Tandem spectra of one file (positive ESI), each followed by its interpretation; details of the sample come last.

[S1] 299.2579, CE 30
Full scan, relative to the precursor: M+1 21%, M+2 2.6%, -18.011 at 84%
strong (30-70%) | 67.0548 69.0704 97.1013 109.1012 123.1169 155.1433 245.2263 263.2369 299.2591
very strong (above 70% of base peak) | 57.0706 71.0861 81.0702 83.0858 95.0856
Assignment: Formula only (level 4): ion C18H35O3+; adduct uncertain. Eluted at 785 s.
Annotated peaks: 299.2591 C18H35O3+ precursor | 263.2369 C18H31O+ loss of 2 H2O | 245.2263 C18H29+ loss of 3 H2O | 155.1433 C10H19O+ loss of C8H16O2 | 123.1169 C9H15+ loss of C9H20O3 | 109.1012 C8H13+ loss of C10H22O3 | 97.1013 C7H13+ | 95.0856 C7H11+ | 83.0858 C6H11+ | 81.0702 C6H9+ | 71.0861 C5H11+ | 69.0704 C5H9+ | 67.0548 C5H7+ | 57.0706 C4H9+

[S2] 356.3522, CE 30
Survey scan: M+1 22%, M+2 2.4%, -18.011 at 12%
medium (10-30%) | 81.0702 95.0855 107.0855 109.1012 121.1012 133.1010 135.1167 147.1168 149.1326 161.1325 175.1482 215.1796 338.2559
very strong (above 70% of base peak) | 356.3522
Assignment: Ion formula probably C22H46NO2+. Confidence 0.52. Eluted at 785 s.
Annotated peaks: 356.3522 C22H46NO2+ precursor | 175.1482 C13H19+ loss of C9H27NO2 | 161.1325 C12H17+ loss of C10H29NO2 | 149.1326 C11H17+ | 147.1168 C11H15+ | 135.1167 C10H15+ | 121.1012 C9H13+ | 109.1012 C8H13+ | 107.0855 C8H11+ | 95.0855 C7H11+ | 81.0702 C6H9+

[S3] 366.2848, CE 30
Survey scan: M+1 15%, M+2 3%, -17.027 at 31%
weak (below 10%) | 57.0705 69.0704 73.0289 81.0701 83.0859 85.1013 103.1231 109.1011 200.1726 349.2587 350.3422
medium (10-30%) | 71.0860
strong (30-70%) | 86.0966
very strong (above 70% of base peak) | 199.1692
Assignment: Ion formula C18H40NO6+; adduct and structure open. Confidence 0.99. Eluted at 786 s.
Annotated peaks: 349.2587 C18H37O6+ loss of NH3 | 199.1692 C12H23O2+ loss of C6H17NO4 | 85.1013 C6H13+ | 71.0860 C5H11+ | 57.0705 C4H9+

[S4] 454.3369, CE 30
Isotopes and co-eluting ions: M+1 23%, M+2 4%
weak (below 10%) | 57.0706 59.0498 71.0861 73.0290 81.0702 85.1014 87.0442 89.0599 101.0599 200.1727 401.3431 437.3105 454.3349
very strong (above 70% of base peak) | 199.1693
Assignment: C22H48NO8+; most likely C22H44O8 as [M+NH4]+. No structure assigned. Confidence 0.99. Eluted at 787 s.
Annotated peaks: 454.3349 C22H48NO8+ precursor | 437.3105 C22H45O8+ loss of NH3 | 199.1693 C12H23O2+ | 85.1014 C6H13+ | 71.0861 C5H11+ | 59.0498 C3H7O+
Chance of each structure for C22H44O8 [M+NH4]+: CCCCCCCCCC(=O)OCCOCCOCCOCCOCCOCCO, p=44% | none of these, p=56%

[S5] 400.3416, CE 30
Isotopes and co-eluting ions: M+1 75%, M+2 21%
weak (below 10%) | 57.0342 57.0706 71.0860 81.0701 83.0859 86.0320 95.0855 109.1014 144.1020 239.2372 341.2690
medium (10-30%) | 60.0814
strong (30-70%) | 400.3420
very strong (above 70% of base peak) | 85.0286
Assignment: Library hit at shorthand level: CAR 16:0 | C23H45NO4 | [M+H]+. Branching and the place of the chain on the backbone are not determined. Eluted at 787 s.
Annotated peaks: 400.3420 C23H46NO4+ precursor | 341.2690 C20H37O4+ loss of C3H9N | 239.2372 C16H31O+ loss of C7H15NO3 | 144.1020 C7H14NO2+ | 109.1014 C8H13+ | 95.0855 C7H11+ | 85.0286 C4H5O2+ | 83.0859 C6H11+ | 81.0701 C6H9+ | 71.0860 C5H11+ | 60.0814 C3H10N+ | 57.0706 C4H9+ | 57.0342 C3H5O+

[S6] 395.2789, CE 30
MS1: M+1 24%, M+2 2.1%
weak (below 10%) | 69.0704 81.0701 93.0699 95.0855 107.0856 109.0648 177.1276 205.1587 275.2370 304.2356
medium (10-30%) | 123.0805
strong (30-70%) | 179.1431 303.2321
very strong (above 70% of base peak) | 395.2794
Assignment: C23H39O5+; most likely C23H38O5 as [M+H]+. No structure assigned. Confidence 0.88. Eluted at 787 s.
Annotated peaks: 395.2794 C23H39O5+ precursor | 303.2321 C20H31O2+ loss of C3H8O3 | 275.2370 C19H31O+ loss of C4H8O4 | 205.1587 C14H21O+ loss of C9H18O4 | 179.1431 C12H19O+ | 177.1276 C12H17O+ | 123.0805 C8H11O+ | 109.0648 C7H9O+ | 107.0856 C8H11+ | 95.0855 C7H11+ | 93.0699 C7H9+ | 81.0701 C6H9+ | 69.0704 C5H9+
Chance of each structure for C23H38O5 [M+H]+: CCCCCc1oc(C=CCCCCCCC(=O)OCC(O)CO)c(C)c1C (in silico), p=12% | none of these, p=88%

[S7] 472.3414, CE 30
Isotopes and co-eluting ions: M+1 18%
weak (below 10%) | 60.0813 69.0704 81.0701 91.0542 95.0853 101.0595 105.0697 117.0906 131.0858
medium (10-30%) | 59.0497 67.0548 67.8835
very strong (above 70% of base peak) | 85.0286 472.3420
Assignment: Ion formula C29H46NO4+; adduct and structure open. Confidence 1.00. Eluted at 788 s.
Annotated peaks: 472.3420 C29H46NO4+ precursor | 131.0858 C10H11+ | 117.0906 C6H13O2+ | 105.0697 C8H9+ | 101.0595 C5H9O2+ | 95.0853 C7H11+ | 91.0542 C7H7+ | 85.0286 C4H5O2+ | 81.0701 C6H9+ | 69.0704 C5H9+ | 67.0548 C5H7+ | 60.0813 C3H10N+ | 59.0497 C3H7O+

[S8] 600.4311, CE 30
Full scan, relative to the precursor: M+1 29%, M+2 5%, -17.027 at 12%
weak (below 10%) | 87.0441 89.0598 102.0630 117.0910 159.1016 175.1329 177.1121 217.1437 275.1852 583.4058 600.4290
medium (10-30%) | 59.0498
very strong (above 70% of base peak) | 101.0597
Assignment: Ion formula probably C29H62NO11+. Confidence 0.68. Eluted at 788 s.
Annotated peaks: 600.4290 C29H62NO11+ precursor | 217.1437 C11H21O4+ | 101.0597 C5H9O2+ | 59.0498 C3H7O+
Chance of each structure for C29H58O11 [M+NH4]+: CC(=O)OCC(C)OCC(C)OCC(C)OCC(C)OCC(C)OCC(C)OCC(C)OCC(C)OCC(C)O (in silico), p=9% | CCC(=O)OCCOCC(C)OCC(C)OCC(C)OCC(C)OCC(C)OCC(C)OCC(C)OCC(C)O (in silico), p=4% | none of these, p=87%

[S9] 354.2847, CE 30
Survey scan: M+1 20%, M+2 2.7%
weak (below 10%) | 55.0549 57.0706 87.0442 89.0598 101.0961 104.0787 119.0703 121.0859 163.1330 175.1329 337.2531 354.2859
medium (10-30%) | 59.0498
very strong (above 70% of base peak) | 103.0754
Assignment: C17H40NO6+; most likely C17H36O6 as [M+NH4]+. No structure assigned. Likely class: Organooxygen compounds. Confidence 0.95. Eluted at 789 s.
Annotated peaks: 354.2859 C17H40NO6+ precursor | 175.1329 C9H19O3+ loss of C8H21NO3 | 103.0754 C5H11O2+ | 87.0442 C4H7O2+ | 59.0498 C3H7O+
Chance of each structure for C17H36O6 [M+NH4]+: CCCCOCCOCCOCOCCOCCOCCCC, p=42% | none of these, p=58%

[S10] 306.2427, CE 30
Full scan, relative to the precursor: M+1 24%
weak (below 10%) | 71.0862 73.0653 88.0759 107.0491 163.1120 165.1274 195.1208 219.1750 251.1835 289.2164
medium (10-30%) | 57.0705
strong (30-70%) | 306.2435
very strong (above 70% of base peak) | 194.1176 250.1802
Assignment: Ion formula C19H32NO2+; adduct and structure open. Confidence 1.00. Eluted at 790 s.
Annotated peaks: 306.2435 C19H32NO2+ precursor | 250.1802 C15H24NO2+ loss of C4H8 | 194.1176 C11H16NO2+ loss of C8H16 | 107.0491 C7H7O+ loss of C12H25NO | 57.0705 C4H9+

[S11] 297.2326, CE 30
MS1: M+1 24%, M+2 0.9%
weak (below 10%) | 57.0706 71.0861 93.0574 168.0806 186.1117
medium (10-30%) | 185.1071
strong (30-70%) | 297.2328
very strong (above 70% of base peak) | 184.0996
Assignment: N-(1-Methylheptyl)-N'-phenyl-1,4-benzenediamine, C20H28N2, [M+H]+, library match (level 2). SMILES CCCCCCC(C)Nc1ccc(Nc2ccccc2)cc1. Eluted at 791 s.
Annotated peaks: 297.2328 C20H29N2+ precursor | 185.1071 C12H13N2+ loss of C8H16 | 184.0996 C12H12N2+• | 168.0806 C12H10N+ loss of C8H19N | 71.0861 C5H11+ | 57.0706 C4H9+

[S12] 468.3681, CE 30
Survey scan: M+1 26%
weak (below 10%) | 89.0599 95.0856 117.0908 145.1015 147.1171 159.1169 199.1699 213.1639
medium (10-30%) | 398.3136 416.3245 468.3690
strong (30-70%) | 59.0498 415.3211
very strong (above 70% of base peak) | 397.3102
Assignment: C27H46O5, [M+NH4]+: trihydroxycholestanoic acid or an isomer (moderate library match). CC(CCCC(C)C1CCC2C3C(O)CC4CC(O)CCC4(C)C3CC(O)C12C)C(=O)O. Eluted at 791 s.
Annotated peaks: 468.3690 C27H50NO5+ precursor | 415.3211 C27H43O3+ loss of 2 H2O + NH3 | 397.3102 C27H41O2+ loss of H9NO3 | 213.1639 C16H21+ | 159.1169 C12H15+ | 147.1171 C11H15+ | 145.1015 C11H13+ | 95.0856 C7H11+

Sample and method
Mass spectrometer: Thermo Scientific Q Exactive Plus
Repository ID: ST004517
